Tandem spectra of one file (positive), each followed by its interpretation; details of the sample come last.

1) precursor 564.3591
89.0598:999(C4H9O2+)  133.0861:498(C6H13O3+)  87.0442:105(C4H7O2+)  177.1123:77(C8H17O4+)
What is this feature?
[M+NH4]+ of C24H50O13. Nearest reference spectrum dodecaethylene glycol, OCCOCCOCCOCCOCCOCCOCCOCCOCCOCCOCCOCCO; the fit is partial, so an isomer is as likely. RT = 12.8 min

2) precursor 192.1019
192.1021:999(C11H14NO2+ precursor)  164.1073:859(C10H14NO+)  95.0857:247(C7H11+)  67.0544:81(C5H7+)  136.1122:61(C9H14N+)  123.0807:52(C8H11O+)  174.0915:41(C11H12NO+)  119.0493:40(C8H7O+)
What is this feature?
Ion formula C11H14NO2+; adduct and structure open. RT = 12.7 min

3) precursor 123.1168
81.0700:999(C6H9+)  123.1170:656(C9H15+ precursor)  95.0857:472(C7H11+)  67.0544:337(C5H7+)  95.0493:121  93.0701:81(C7H9+)  106.9438:81  79.0544:77(C6H7+)  108.0571:66  108.9594:57
What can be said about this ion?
Ion formula C9H15+; adduct and structure open. RT = 12.7 min

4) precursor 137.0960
137.0963:999(C9H13O+ precursor)  109.1014:176(C8H13+)  81.0700:173(C6H9+)  67.0544:158(C5H7+)  95.0857:157(C7H11+)  109.0650:157(C7H9O+)  95.0494:71(C6H7O+)  122.0729:59(C8H10O+•)  119.0858:57(C9H11+)  91.0545:55(C7H7+)
What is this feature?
Ion formula C9H13O+; adduct and structure open. RT = 12.7 min

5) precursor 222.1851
222.1854:999(C14H24NO+ precursor)  107.0493:115(C7H7O+)  121.0649:108(C8H9O+)  135.0806:54(C9H11O+)  204.1020:14  176.1071:6  204.1384:5
What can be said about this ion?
Ion formula C14H24NO+; adduct and structure open. Class: Benzene and substituted derivatives. RT = 12.8 min

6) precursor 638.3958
89.0599:999(C4H9O2+)  133.0861:765(C6H13O3+)  177.1124:130(C8H17O4+)  87.0443:115(C4H7O2+)  101.0599:93(C5H9O2+)  145.0862:91(C7H13O3+)
What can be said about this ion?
Ion C27H60NO15+, likely [M+NH4]+ of C27H56O15; structure open. RT = 12.8 min.
Candidates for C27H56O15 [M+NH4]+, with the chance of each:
OCCOCCOCCOCCOCCOCCOCCOCCOCCOCCOCCOCOCCOCCO: 0.11
OCCOCCOCCOCCOCCOCCOCC(O)COCCOCCOCCOCCOCCOCCO (in silico): 0.10
none of these: 0.79

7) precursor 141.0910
95.0857:999(C7H11+)  141.0912:858(C8H13O2+ precursor)  123.0807:374(C8H11O+)  81.0701:341(C6H9+)  98.0966:291  95.0494:264(C6H7O+)  67.0544:232(C5H7+)  85.0650:146(C5H9O+)  113.0598:115(C6H9O2+)  123.0442:107
Best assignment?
Ion formula C8H13O2+; adduct and structure open. RT = 12.6 min

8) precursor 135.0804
135.0805:999(C9H11O+ precursor)  107.0857:318(C8H11+)  107.0493:248(C7H7O+)  79.0543:170(C6H7+)  93.0700:146(C7H9+)  91.0544:119(C7H7+)  119.0857:70  117.0700:59(C9H9+)  105.0701:54(C8H9+)  109.0649:39(C7H9O+)
Identity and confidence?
Ion formula C9H11O+; adduct and structure open. RT = 12.9 min

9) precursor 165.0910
165.0912:999(C10H13O2+ precursor)  119.0857:280(C9H11+)  104.9635:238  147.0442:225  119.0191:212  147.0806:190(C10H11O+)  137.0963:170(C9H13O+)  123.0806:156(C8H11O+)  122.9740:112  109.1013:87(C8H13+)
Which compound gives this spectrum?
Ion formula C10H13O2+; adduct and structure open. RT = 12.9 min

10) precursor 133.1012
133.1013:999(C10H13+ precursor)  105.0701:774(C8H9+)  91.0544:150(C7H7+)  131.0857:79  79.0543:34(C6H7+)  93.0700:32(C7H9+)
Which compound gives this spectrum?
Ion formula C10H13+; adduct and structure open. Possibly formed in the source. RT = 12.8 min

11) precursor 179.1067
179.1068:999(C11H15O2+ precursor)  133.1013:259(C10H13+)  151.0755:228(C9H11O2+)  137.0962:224(C9H13O+)  161.0962:223(C11H13O+)  147.0442:163  119.0493:117(C8H7O+)  119.0857:115(C9H11+)  107.0857:98(C8H11+)  151.1119:97(C10H15O+)
What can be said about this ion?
Ion formula C11H15O2+; adduct and structure open. RT = 12.8 min

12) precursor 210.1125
210.1116:999(C11H16NO3+ precursor)  192.1021:405(C11H14NO2+)  164.1073:242(C10H14NO+)  140.1072:182(C8H14NO+)  124.0759:150(C7H10NO+)  128.1072:62(C7H14NO+)  150.0916:61(C9H12NO+)  182.1176:47(C10H16NO2+)  123.0806:39(C8H11O+)  95.0857:35(C7H11+)
What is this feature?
Ion C11H16NO3+, likely [M+H]+ of C11H15NO3; structure open. RT = 12.7 min

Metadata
Acquired on: Q Exactive HF
Study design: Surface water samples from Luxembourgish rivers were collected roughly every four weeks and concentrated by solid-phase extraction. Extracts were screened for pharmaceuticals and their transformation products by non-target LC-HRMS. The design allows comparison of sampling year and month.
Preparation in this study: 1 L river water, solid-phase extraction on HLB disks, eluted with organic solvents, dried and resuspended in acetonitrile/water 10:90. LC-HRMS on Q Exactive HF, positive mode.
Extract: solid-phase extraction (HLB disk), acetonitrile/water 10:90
Method: LC-HRMS Q Exactive HF, positive mode
Material: river surface water
Setting: river, Luxembourg monitoring
Data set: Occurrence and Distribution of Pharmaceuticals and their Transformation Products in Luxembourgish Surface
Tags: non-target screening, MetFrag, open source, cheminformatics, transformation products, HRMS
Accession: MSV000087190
